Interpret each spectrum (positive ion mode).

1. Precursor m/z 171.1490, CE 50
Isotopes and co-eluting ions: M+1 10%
strong (>30%): 46.0651 [C2H8N+] 55.0542 [C4H7+] 72.0445 [C3H6NO+ loss of C6H13N] 89.0711 [C3H9N2O+ loss of C6H10] 171.1502 [C9H19N2O+ precursor]
Assignment: Best structure, with high confidence: 3-Cyclohexyl-1,1-dimethylurea, CN(C)C(=O)NC1CCCCC1 (C9H18N2O, [M+H]+). Likely class: Organic carbonic acids and derivatives. Retention time: 4.3 min.
Ranked candidates for C9H18N2O [M+H]+: 0.92 3-Cyclohexyl-1,1-dimethylurea, CN(C)C(=O)NC1CCCCC1 | 0.08 none of these

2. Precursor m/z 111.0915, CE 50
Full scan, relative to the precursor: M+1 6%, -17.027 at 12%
strong (>30%): 111.0915 [C6H11N2+ precursor]
medium (5-30%): 70.0650 [C4H8N+ loss of C2H3N]
weak (<5%): 58.9953 83.0602 [C4H7N2+ loss of C2H4]
Assignment: Composition C6H11N2+; not identified further. Retention time: 4.3 min.

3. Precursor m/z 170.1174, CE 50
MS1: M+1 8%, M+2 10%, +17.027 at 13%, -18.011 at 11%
strong (>30%): 55.0540 [C4H7+] 71.0766 71.9286 83.0859 [C6H11+ loss of C3H5NO2] 125.0968 [C8H13O+ loss of CH3NO]
Assignment: Composition C9H16NO2+; not identified further. Retention time: 4.3 min.

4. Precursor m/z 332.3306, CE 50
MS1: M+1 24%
strong (>30%): 58.0650 [C3H8N+] 91.0541 [C7H7+] 332.3310 [C23H42N+ precursor]
medium (5-30%): 240.2685 [C16H34N+ loss of C7H8]
weak (<5%): 57.0697 240.2390
Assignment: Composition C23H42N+; not identified further. Likely class: Benzene and substituted derivatives. Retention time: 4.3 min.

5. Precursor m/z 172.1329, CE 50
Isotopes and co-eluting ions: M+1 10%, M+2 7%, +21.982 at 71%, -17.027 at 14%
strong (>30%): 67.0544 [C5H7+] 99.9377 109.1011 [C8H13+ loss of CH5NO2] 126.1009 130.0858 [C6H12NO2+ loss of C3H6]
Assignment: Composition C9H18NO2+; not identified further. Retention time: 4.3 min.
Ranked candidates for C9H17NO2 [M+H]+: 0.26 1-Amino-4-ethylcyclohexanecarboxylic acid, CCC1CCC(N)(C(=O)O)CC1 | 0.74 none of these

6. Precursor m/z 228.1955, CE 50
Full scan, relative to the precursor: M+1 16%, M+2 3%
strong (>30%): 55.0543 [C4H7+] 95.0855 [C7H11+] 112.0506 212.9581
Assignment: Composition C13H26NO2+; not identified further. Retention time: 4.3 min.

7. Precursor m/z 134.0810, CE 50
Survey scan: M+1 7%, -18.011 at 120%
strong (>30%): 56.0495 [C3H6N+ loss of C2H6O3] 72.0807 [C4H10N+ loss of CH2O3] 74.0598 [C3H8NO+ loss of C2H4O2]
medium (5-30%): 74.0553 110.0106
Assignment: Ion C5H12NO3+, likely [M+H]+ of C5H11NO3; structure open. Likely class: Carboxylic acids and derivatives. Retention time: 4.3 min.
Ranked candidates for C5H11NO3 [M+H]+: 0.15 beta-Homothreonine, CC(O)C(N)CC(=O)O | 0.07 (3-amino-3-hydroxypropyl) acetate, CC(=O)OCCC(N)O | 0.78 none of these

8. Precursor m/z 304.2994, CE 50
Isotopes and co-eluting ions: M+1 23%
strong (>30%): 91.0541 [C7H7+] 304.2999 [C21H38N+ precursor]
medium (5-30%): 58.0651 [C3H8N+] 212.2376 [C14H30N+ loss of C7H8]
Assignment: Benzododecinium, CCCCCCCCCCCC[N+](C)(C)Cc1ccccc1 or a close isomer (C21H38N, [M]+). Likely class: Benzene and substituted derivatives. Retention time: 4.3 min.
Ranked candidates for C21H38N [M]+: 0.97 Benzododecinium, CCCCCCCCCCCC[N+](C)(C)Cc1ccccc1 | 0.03 none of these

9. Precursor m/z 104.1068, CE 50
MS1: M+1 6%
strong (>30%): 104.1069 [C5H14NO+ precursor]
medium (5-30%): 45.0334 [C2H5O+ loss of C3H9N] 60.0807 [C3H10N+ loss of C2H4O]
weak (<5%): 42.0338 [C2H4N+ loss of C3H10O] 57.0395 58.0651 [C3H8N+ loss of C2H6O]
Assignment: Composition C5H14NO+; not identified further. Likely class: Organonitrogen compounds. Retention time: 4.3 min.

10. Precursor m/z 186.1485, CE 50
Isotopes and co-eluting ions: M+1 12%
strong (>30%): 186.1489 [C10H20NO2+ precursor]
medium (5-30%): 57.0699 [C4H9+] 58.0651 [C3H8N+] 95.0849 [C7H11+ loss of C3H9NO2]
Assignment: Composition C10H20NO2+; not identified further. Retention time: 4.3 min.

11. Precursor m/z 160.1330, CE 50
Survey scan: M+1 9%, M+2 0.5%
strong (>30%): 55.0542 [C4H7+] 60.0807 [C3H10N+] 101.0596 [C5H9O2+ loss of C3H9N] 160.1331 [C8H18NO2+ precursor]
medium (5-30%): 59.0491 [C3H7O+] 83.0490 [C5H7O+ loss of C3H11NO]
weak (<5%): 42.0337 43.0178 [C2H3O+] 44.0495 57.0334 58.0654 73.0648
Assignment: Composition C8H18NO2+; not identified further. Retention time: 4.3 min.

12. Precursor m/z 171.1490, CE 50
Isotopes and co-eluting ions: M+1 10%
strong (>30%): 46.0650 [C2H8N+] 72.0445 [C3H6NO+ loss of C6H13N] 89.0708 [C3H9N2O+ loss of C6H10] 171.1499 [C9H19N2O+ precursor]
medium (5-30%): 55.0543 [C4H7+] 83.0852 [C6H11+ (piece *C1CCCCC1)]
Assignment: Best structure, with high confidence: 3-Cyclohexyl-1,1-dimethylurea, CN(C)C(=O)NC1CCCCC1 (C9H18N2O, [M+H]+). Likely class: Organic carbonic acids and derivatives. Retention time: 4.3 min.
Ranked candidates for C9H18N2O [M+H]+: 0.92 3-Cyclohexyl-1,1-dimethylurea, CN(C)C(=O)NC1CCCCC1 | 0.08 none of these

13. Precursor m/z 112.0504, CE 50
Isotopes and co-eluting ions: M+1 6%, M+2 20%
strong (>30%): 112.0505 [C4H6N3O+ precursor]
medium (5-30%): 69.0446 [C3H5N2+ loss of HNCO] 95.0241 [C4H3N2O+ loss of NH3]
weak (<5%): 51.9187 59.0871
Assignment: Composition C4H6N3O+; not identified further. Possibly formed in the source. Retention time: 4.3 min.

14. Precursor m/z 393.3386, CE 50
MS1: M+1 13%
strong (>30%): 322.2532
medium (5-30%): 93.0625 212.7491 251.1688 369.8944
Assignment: Not annotated. Retention time: 4.3 min.

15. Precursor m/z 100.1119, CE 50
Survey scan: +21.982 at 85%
strong (>30%): 55.0542 [C4H7+ loss of C2H7N] 83.0855 [C6H11+ loss of NH3] 100.1120 [C6H14N+ precursor]
Assignment: Composition C6H14N+; not identified further. Retention time: 4.3 min.

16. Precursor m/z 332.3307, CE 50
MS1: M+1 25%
strong (>30%): 58.0650 [C3H8N+] 91.0541 [C7H7+] 332.3310 [C23H42N+ precursor]
medium (5-30%): 240.2684 [C16H34N+ loss of C7H8]
Assignment: Benzyl-dimethyl-tetradecylammonium, CCCCCCCCCCCCCC[N+](C)(C)Cc1ccccc1 or a close isomer (C23H42N, [M]+). Likely class: Benzene and substituted derivatives. Retention time: 4.4 min.
Ranked candidates for C23H42N [M]+: 0.97 Benzyl-dimethyl-tetradecylammonium, CCCCCCCCCCCCCC[N+](C)(C)Cc1ccccc1 | 0.03 none of these

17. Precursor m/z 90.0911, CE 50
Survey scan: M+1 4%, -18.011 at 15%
strong (>30%): 72.0807 [C4H10N+ loss of H2O] 90.0912 [C4H12NO+ precursor]
medium (5-30%): 44.0494 [C2H6N+ loss of C2H6O] 45.0334 [C2H5O+ loss of C2H7N] 70.0652
weak (<5%): 46.0651 [C2H8N+ loss of C2H4O]
Assignment: Ion C4H12NO+, likely [M+H]+ of C4H11NO; structure open. Likely class: Organonitrogen compounds. Retention time: 4.4 min.
Ranked candidates for C4H11NO [M+H]+: 0.27 2-(ethylamino)ethanol, CCNCCO | 0.27 Dimethylethanolamine, CN(C)CCO | 0.46 none of these

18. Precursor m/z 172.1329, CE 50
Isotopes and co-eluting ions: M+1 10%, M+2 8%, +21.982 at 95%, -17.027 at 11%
strong (>30%): 67.0543 [C5H7+] 71.1047 109.1014 [C8H13+ loss of CH5NO2] 126.1019
Assignment: Composition C9H18NO2+; not identified further. Likely class: Carboxylic acids and derivatives. Retention time: 4.4 min.

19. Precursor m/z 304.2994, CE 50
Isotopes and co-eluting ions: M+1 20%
strong (>30%): 58.0651 [C3H8N+] 91.0541 [C7H7+] 304.2997 [C21H38N+ precursor]
medium (5-30%): 212.2372 [C14H30N+ loss of C7H8]
weak (<5%): 52.9412 154.8154 190.9708
Assignment: Composition C21H38N+; not identified further. Likely class: Benzene and substituted derivatives. Retention time: 4.4 min.

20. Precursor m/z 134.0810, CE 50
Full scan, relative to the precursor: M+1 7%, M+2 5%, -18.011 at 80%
strong (>30%): 72.0807 [C4H10N+ loss of CH2O3] 74.0599 [C3H8NO+ loss of C2H4O2]
medium (5-30%): 44.0494 [C2H6N+ loss of C3H6O3] 56.0495 [C3H6N+ loss of C2H6O3] 125.8857 134.0822 [C5H12NO3+ precursor]
Assignment: Ion C5H12NO3+, likely [M+H]+ of C5H11NO3; structure open. Likely class: Carboxylic acids and derivatives. Retention time: 4.4 min.

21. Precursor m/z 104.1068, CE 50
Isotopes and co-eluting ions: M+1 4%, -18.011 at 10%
strong (>30%): 104.1068 [C5H14NO+ precursor]
medium (5-30%): 60.0806 [C3H10N+ loss of C2H4O]
weak (<5%): 44.0492 [C2H6N+ loss of C3H8O] 45.0334 [C2H5O+ loss of C3H9N] 58.0651 [C3H8N+ loss of C2H6O] 89.0849
Assignment: Composition C5H14NO+; not identified further. Likely class: Organonitrogen compounds. Retention time: 4.4 min.

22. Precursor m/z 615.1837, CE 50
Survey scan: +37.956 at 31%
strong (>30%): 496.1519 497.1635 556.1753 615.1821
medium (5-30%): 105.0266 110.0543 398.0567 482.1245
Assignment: No confident match or formula. Retention time: 4.4 min.

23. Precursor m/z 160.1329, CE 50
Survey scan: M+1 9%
strong (>30%): 55.0542 [C4H7+] 60.0807 [C3H10N+] 101.0596 [C5H9O2+ loss of C3H9N] 160.1331 [C8H18NO2+ precursor]
medium (5-30%): 59.0491 [C3H7O+] 83.0490 [C5H7O+ loss of C3H11NO]
weak (<5%): 42.0338 43.0178 [C2H3O+] 44.0494 57.0334 58.0653 73.0647
Assignment: Composition C8H18NO2+; not identified further. Retention time: 4.4 min.

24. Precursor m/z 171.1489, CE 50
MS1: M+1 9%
strong (>30%): 46.0652 [C2H8N+] 55.0543 [C4H7+] 72.0445 [C3H6NO+ loss of C6H13N] 89.0707 [C3H9N2O+ loss of C6H10] 171.1492 [C9H19N2O+ precursor]
Assignment: Ion C9H19N2O+, likely [M+H]+ of C9H18N2O; structure open. Likely class: Organic carbonic acids and derivatives. Retention time: 4.4 min.
Ranked candidates for C9H18N2O [M+H]+: 0.19 3-Cyclohexyl-1,1-dimethylurea, CN(C)C(=O)NC1CCCCC1 | 0.81 none of these

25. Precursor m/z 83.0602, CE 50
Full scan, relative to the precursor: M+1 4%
strong (>30%): 42.0338 [C2H4N+ loss of C2H3N]
medium (5-30%): 83.0603 [C4H7N2+ precursor]
weak (<5%): 43.0371 54.9570
Assignment: Composition C4H7N2+; not identified further. Retention time: 4.4 min.

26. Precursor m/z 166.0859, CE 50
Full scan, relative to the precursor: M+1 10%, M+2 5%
strong (>30%): 120.0806 [C8H10N+ loss of CH2O2]
medium (5-30%): 47.0420 92.0568 103.0542 [C8H7+ loss of CH5NO2] 125.0686 126.9061
Assignment: Ion C9H12NO2+, likely [M+H]+ of C9H11NO2; structure open. Retention time: 4.4 min.
Ranked candidates for C9H11NO2 [M+H]+: 0.34 Phenylalanine, NC(Cc1ccccc1)C(=O)O | 0.66 none of these

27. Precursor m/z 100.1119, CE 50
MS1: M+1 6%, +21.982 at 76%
strong (>30%): 55.0542 [C4H7+ loss of C2H7N] 83.0855 [C6H11+ loss of NH3] 100.1119 [C6H14N+ precursor]
medium (5-30%): 84.0554
Assignment: Composition C6H14N+; not identified further. Retention time: 4.4 min.

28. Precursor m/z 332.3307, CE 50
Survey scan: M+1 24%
strong (>30%): 58.0650 [C3H8N+] 91.0541 [C7H7+] 332.3307 [C23H42N+ precursor]
medium (5-30%): 240.2685 [C16H34N+ loss of C7H8]
weak (<5%): 57.0697
Assignment: Benzyl-dimethyl-tetradecylammonium, CCCCCCCCCCCCCC[N+](C)(C)Cc1ccccc1 or a close isomer (C23H42N, [M]+). Likely class: Benzene and substituted derivatives. Retention time: 4.4 min.
Ranked candidates for C23H42N [M]+: 0.97 Benzyl-dimethyl-tetradecylammonium, CCCCCCCCCCCCCC[N+](C)(C)Cc1ccccc1 | 0.03 none of these

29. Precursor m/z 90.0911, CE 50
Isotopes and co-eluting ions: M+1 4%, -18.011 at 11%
strong (>30%): 72.0807 [C4H10N+ loss of H2O] 90.0912 [C4H12NO+ precursor]
medium (5-30%): 44.0495 [C2H6N+ loss of C2H6O] 45.0333 [C2H5O+ loss of C2H7N] 46.0650 [C2H8N+ loss of C2H4O]
weak (<5%): 70.0652
Assignment: Ion C4H12NO+, likely [M+H]+ of C4H11NO; structure open. Likely class: Organonitrogen compounds. Retention time: 4.4 min.
Ranked candidates for C4H11NO [M+H]+: 0.27 2-(ethylamino)ethanol, CCNCCO | 0.27 Dimethylethanolamine, CN(C)CCO | 0.46 none of these

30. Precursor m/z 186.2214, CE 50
strong (>30%): 57.0698 [C4H9+] 58.0652 [C3H8N+] 77.9122 100.9671 186.2222 [C12H28N+ precursor]
Assignment: Composition C12H28N+; not identified further. Likely class: Organonitrogen compounds. Retention time: 4.4 min.

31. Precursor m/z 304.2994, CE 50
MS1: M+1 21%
strong (>30%): 58.0650 [C3H8N+] 91.0541 [C7H7+] 304.2998 [C21H38N+ precursor]
medium (5-30%): 212.2376 [C14H30N+ loss of C7H8]
Assignment: Benzododecinium, CCCCCCCCCCCC[N+](C)(C)Cc1ccccc1 or a close isomer (C21H38N, [M]+). Likely class: Benzene and substituted derivatives. Retention time: 4.5 min.
Ranked candidates for C21H38N [M]+: 0.97 Benzododecinium, CCCCCCCCCCCC[N+](C)(C)Cc1ccccc1 | 0.03 none of these

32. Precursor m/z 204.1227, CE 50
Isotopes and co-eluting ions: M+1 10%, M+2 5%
strong (>30%): 85.0283 [C4H5O2+]
medium (5-30%): 60.0808 [C3H10N+] 168.8228 204.1238 [C9H18NO4+ precursor]
Assignment: Composition C9H18NO4+; not identified further. Retention time: 4.5 min.

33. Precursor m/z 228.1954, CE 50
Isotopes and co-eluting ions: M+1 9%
strong (>30%): 67.0545 [C5H7+] 79.8965 95.0857 [C7H11+] 109.1011 [C8H13+] 135.8427
Assignment: Composition C13H26NO2+; not identified further. Retention time: 4.5 min.

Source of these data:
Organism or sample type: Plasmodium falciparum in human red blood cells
Instrument: Thermo Orbitrap Exploris 240
This injection: material: red blood cells; strain: PfD7-GFP; time: 12 h; health: infected; dose: 41 µM; chromatography: HILIC; Atlantis Premier BEH Z-HILIC (100 x 2.1mm, 1.7um)
Title: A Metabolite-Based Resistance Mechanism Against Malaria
